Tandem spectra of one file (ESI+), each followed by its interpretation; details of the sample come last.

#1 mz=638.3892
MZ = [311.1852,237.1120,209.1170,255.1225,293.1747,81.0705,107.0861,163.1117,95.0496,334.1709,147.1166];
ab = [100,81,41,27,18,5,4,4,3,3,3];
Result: No annotation. Observed at 9.2 min.

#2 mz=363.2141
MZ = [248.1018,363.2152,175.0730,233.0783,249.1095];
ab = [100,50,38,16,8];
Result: Composition C19H32NaO5+; not identified further. This ion alone may not settle the call. Estimated probability 0.95. Observed at 9.3 min.
Peaks: 175.0730 C9H12NaO2+ | 233.0783 C11H14NaO4+ | 248.1018 C12H17NaO4+• | 249.1095 C12H18NaO4+ | 363.2152 precursor

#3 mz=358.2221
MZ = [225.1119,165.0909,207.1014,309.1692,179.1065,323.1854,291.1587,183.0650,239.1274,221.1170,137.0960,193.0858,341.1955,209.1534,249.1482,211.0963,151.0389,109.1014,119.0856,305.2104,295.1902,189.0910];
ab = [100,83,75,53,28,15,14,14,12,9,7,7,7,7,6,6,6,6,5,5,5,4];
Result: C18H32NO6+; most likely C18H28O6 as [M+NH4]+. No structure assigned. Estimated probability 0.99. Observed at 9.3 min.
Peaks: 109.1014 C8H13+ | 119.0856 C9H11+ | 137.0960 C9H13O+ | 151.0389 C8H7O3+ | 165.0909 C10H13O2+ | 179.1065 C11H15O2+ | 183.0650 C9H11O4+ | 193.0858 C11H13O3+ | 209.1534 C13H21O2+ | 211.0963 C11H15O4+ | 225.1119 C12H17O4+ | 239.1274 C13H19O4+ | 249.1482 C15H21O3+ | 295.1902 C17H27O4+ | 323.1854 C18H27O5+

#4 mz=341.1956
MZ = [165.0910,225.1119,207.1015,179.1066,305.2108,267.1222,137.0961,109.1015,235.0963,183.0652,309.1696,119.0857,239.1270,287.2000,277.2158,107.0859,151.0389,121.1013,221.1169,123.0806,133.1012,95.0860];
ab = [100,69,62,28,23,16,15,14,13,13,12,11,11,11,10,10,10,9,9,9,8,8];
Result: C18H29O6+; most likely C18H28O6 as [M+H]+. No structure assigned. Estimated probability 0.92. Observed at 9.3 min.
Peaks: 95.0860 C7H11+ | 107.0859 C8H11+ | 109.1015 C8H13+ | 119.0857 C9H11+ | 123.0806 C8H11O+ | 137.0961 C9H13O+ | 151.0389 C8H7O3+ | 165.0910 C10H13O2+ | 179.1066 C11H15O2+ | 183.0652 C9H11O4+ | 207.1015 C12H15O3+ | 221.1169 C13H17O3+ | 225.1119 C12H17O4+ | 309.1696 C17H25O5+

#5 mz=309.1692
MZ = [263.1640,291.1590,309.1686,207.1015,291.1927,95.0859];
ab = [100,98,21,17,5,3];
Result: C17H25O5+; most likely C17H24O5 as [M+H]+. No structure assigned. Estimated probability 0.92. Observed at 9.3 min.
Peaks: 207.1015 C12H15O3+ | 263.1640 C16H23O3+ | 291.1590 C17H23O4+ | 309.1686 precursor

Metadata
Source given for the study: environmental samples
MS platform: Q Exactive
Preparation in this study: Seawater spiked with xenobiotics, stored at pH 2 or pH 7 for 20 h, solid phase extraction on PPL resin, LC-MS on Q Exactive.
Sample: material: seawater extracted on PPL resin; storage ph: 7; setting: coastal seawater pier; dose: 100 ng; treatment: xenobiotic mix spike; time: 20 h
Study: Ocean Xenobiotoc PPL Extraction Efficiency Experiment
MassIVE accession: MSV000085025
